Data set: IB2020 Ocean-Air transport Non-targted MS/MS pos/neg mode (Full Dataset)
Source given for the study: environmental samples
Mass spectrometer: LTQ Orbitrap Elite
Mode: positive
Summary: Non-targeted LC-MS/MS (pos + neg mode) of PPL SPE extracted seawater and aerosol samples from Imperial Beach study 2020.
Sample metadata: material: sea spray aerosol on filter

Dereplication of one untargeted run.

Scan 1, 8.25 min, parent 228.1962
- MAIN PEAKS: 81.069 [C6H9+ (C7H17NO2 lost)]; 83.085 [C6H11+ (C7H15NO2 lost)]; 95.085 [C7H11+ (C6H15NO2 lost)]; 97.101 [C7H13+ (C6H13NO2 lost)]; 109.101 [C8H13+ (C5H13NO2 lost)]; 133.101 [C10H13+ (C3H13NO2 lost)]; 151.147 [C11H19+ (C2H7NO2 lost)]; 175.147 [C13H19+ (2 H2O + NH3 lost)]; 193.158 [C13H21O+ (H2O + NH3 lost)]; 210.184 [C13H24NO+ (H2O lost)]; 211.169 [C13H23O2+ (NH3 lost)]; 228.197 [precursor]
- OTHER PEAKS: 100.111 [C6H14N+ (C7H12O2 lost)]; 210.167
The ion is C13H26NO2+. Confidence 1.00.

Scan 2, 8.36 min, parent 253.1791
- MAIN PEAKS: 211.169 [C13H23O2+ (C2H2O lost)]; 235.169 [C15H23O2+ (H2O lost)]; 253.178 [precursor]
- OTHER PEAKS: 95.087; 109.103; 127.077; 135.117 [C10H15+ (C5H10O3 lost)]; 141.091 [C8H13O2+ (C7H12O lost)]; 147.117 [C11H15+ (C4H10O3 lost)]; 193.159; 207.174 [C14H23O+ (CH2O2 lost)]; 217.158 [C15H21O+ (2 H2O lost)]; 225.184 [C14H25O2+ (CO lost)]; 235.134
Ion C15H25O3+, likely [M+H]+ of C15H24O3; structure open. Confidence 0.81.

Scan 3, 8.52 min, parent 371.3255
- MAIN PEAKS: 268.263 [C17H34NO+ (C4H9NO2 lost)]
- OTHER PEAKS: 81.070 [C6H9+]; 95.085 [C7H11+]; 109.101 [C8H13+]; 121.100 [C9H13+]; 123.080 [C8H11O+]; 145.100 [C11H13+]; 149.095 [C10H13O+]; 149.132 [C11H17+]; 325.216; 335.219; 353.171; 353.209; 353.247
The ion is C21H43N2O3+. Confidence 0.92.

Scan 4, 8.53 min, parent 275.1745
- MAIN PEAKS: 98.023 [C4H4NO2+ (C12H19N lost)]; 174.055 [C10H8NO2+ (C6H15N lost)]; 182.117 [C10H16NO2+ (C6H7N lost)]; 257.153; 257.189
- OTHER PEAKS: 85.101 [C6H13+ (C10H10N2O2 lost)]; 102.127 [C6H16N+ (C10H7NO2 lost)]; 147.117 [C11H15+ (C5H8N2O2 lost)]; 215.143 [C15H19O+ (CH4N2O lost)]; 215.179; 217.158 [C15H21O+ (CH2N2O lost)]; 229.158; 229.194; 239.180
Ion C16H23N2O2+, likely [M+H]+ of C16H22N2O2; structure open. Likely class: Benzene and substituted derivatives. Confidence 0.92.

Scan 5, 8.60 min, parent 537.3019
- MAIN PEAKS: 519.291 [C27H44NaO8+ (H2O lost)]; 537.302 [precursor]
- OTHER PEAKS: 321.202 [C17H30NaO4+]; 393.187 [C19H30NaO7+ (C8H16O2 lost)]; 429.259 [C24H38NaO5+ (C3H8O4 lost)]; 447.270 [C24H40NaO6+ (C3H6O3 lost)]; 520.294
Ion C27H46NaO9+, likely [M+Na]+ of C27H46O9; structure open. Confidence 0.97.

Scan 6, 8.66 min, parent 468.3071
- MAIN PEAKS: 104.106 [C5H14NO+]; 184.073 [C5H15NO4P+]
- OTHER PEAKS: 207.100 [C12H15O3+]; 221.115; 251.127 [C14H19O4+]; 263.126; 265.141; 279.121; 321.165; 349.201; 393.189; 405.260; 450.297 [C22H45NO6P+ (H2O lost)]; 468.306 [precursor]
LPC 14:0, C22H46NO7P, [M+H]+; lysophosphatidylcholine by its class-specific fragments. Branching and the place of the chain on the backbone are not determined.

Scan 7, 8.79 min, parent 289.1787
- MAIN PEAKS: 243.173 [C17H23O+ (CH2O2 lost)]; 271.168 [C18H23O2+ (H2O lost)]; 289.179 [precursor]
Ion C18H25O3+, likely [M+H]+ of C18H24O3; structure open. Confidence 0.97.

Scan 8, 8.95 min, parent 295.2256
- MAIN PEAKS: 277.214 [C18H29O2+ (H2O lost)]; 295.226 [precursor]
- OTHER PEAKS: 95.085 [C7H11+]; 107.085 [C8H11+ (C10H20O3 lost)]; 109.101 [C8H13+ (C10H18O3 lost)]; 121.100 [C9H13+ (C9H18O3 lost)]; 123.116 [C9H15+ (C9H16O3 lost)]; 135.116 [C10H15+ (C8H16O3 lost)]; 147.116 [C11H15+ (C7H16O3 lost)]; 161.132 [C12H17+ (C6H14O3 lost)]; 249.221 [C17H29O+ (CH2O2 lost)]; 259.204; 267.231 [C17H31O2+ (CO lost)]; 277.178
The ion is C18H31O3+. Confidence 1.00.
